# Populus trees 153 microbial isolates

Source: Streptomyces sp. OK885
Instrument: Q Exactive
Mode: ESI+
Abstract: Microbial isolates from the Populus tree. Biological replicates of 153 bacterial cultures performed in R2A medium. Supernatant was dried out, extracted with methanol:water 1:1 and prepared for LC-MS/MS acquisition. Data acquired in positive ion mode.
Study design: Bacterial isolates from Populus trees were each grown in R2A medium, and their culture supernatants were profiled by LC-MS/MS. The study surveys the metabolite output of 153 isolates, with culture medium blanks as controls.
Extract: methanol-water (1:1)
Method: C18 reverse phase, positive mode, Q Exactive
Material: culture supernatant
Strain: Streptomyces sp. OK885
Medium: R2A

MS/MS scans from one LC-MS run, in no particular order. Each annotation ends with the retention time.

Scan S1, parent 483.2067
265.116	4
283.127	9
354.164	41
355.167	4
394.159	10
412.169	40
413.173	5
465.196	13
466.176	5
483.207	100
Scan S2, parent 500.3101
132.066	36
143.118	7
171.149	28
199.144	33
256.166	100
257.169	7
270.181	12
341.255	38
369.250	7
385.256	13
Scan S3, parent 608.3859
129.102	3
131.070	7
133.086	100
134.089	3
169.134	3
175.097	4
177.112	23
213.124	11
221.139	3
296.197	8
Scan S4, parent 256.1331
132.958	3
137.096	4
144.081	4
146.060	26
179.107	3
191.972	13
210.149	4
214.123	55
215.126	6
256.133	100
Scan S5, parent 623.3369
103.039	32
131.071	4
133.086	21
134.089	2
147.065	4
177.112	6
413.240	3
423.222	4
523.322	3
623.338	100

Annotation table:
S1 (483.2067): Likely formula C19H32N4O9 ([M+Na]+, ion C19H32N4NaO9+). It comes off at 0.9 min.
Annotated peaks: 265.116 C11H18N2NaO4+; 283.127 C11H20N2NaO5+; 354.164 C14H25N3NaO6+; 394.159 C16H25N3NaO7+; 412.169 C16H27N3NaO8+; 465.196 C19H30N4NaO8+; 483.207 C19H32N4NaO9+ precursor
S2 (500.3101): Likely formula C23H41N5O7 ([M+H]+, ion C23H42N5O7+). Confidence 0.97. It comes off at 2.4 min.
Annotated peaks: 132.066 C5H10NO3+; 143.118 C7H15N2O+; 171.149 C9H19N2O+; 199.144 C10H19N2O2+; 256.166 C12H22N3O3+; 270.181 C13H24N3O3+; 341.255 C17H33N4O3+; 369.250 C18H33N4O4+; 385.256 C19H35N3O5+•
S3 (608.3859): [M+NH4]+ of C26H54O14: HO-PEG13-OH, OCCOCCOCCOCCOCCOCCOCCOCCOCCOCCOCCOCCOCCO. Class: Organooxygen compounds. Confidence 0.90. It comes off at 2.9 min.
Annotated peaks: 131.070 C6H11O3+; 133.086 C6H13O3+ (*CCOCCOCCO); 177.112 C8H17O4+ (*CCOCCOCCOCCO)
Structure candidates for C26H54O14 [M+NH4]+, most likely first: HO-PEG13-OH, OCCOCCOCCOCCOCCOCCOCCOCCOCCOCCOCCOCCOCCO 90%; none of these 10%
S4 (256.1331): Ion formula C16H18NO2+; adduct and structure open. It comes off at 4.1 min.
Annotated peaks: 137.096 C9H13O+; 144.081 C10H10N+; 146.060 C9H8NO+; 179.107 C11H15O2+; 214.123 C14H16NO+; 256.133 C16H18NO2+ precursor
S5 (623.3369): Likely formula C27H48N6O9 ([M+Na]+, ion C27H48N6NaO9+). Class: Macrolactams. Confidence 0.93. It comes off at 3.0 min.
Annotated peaks: 103.039 C4H7O3+; 131.071 C6H11O3+; 133.086 C6H13O3+; 147.065 C6H11O4+; 177.112 C8H17O4+; 423.222 C18H32N4NaO6+; 523.322 C23H44N6NaO6+; 623.338 C27H48N6NaO9+ precursor
Structure candidates for C27H48N6O9 [M+Na]+, most likely first: deferrioxamine E, O=C1CCC(O)=NCCCCCN(O)C(=O)CCC(O)=NCCCCCN(O)C(=O)CCC(O)=NCCCCCN1O 24%; none of these 76%
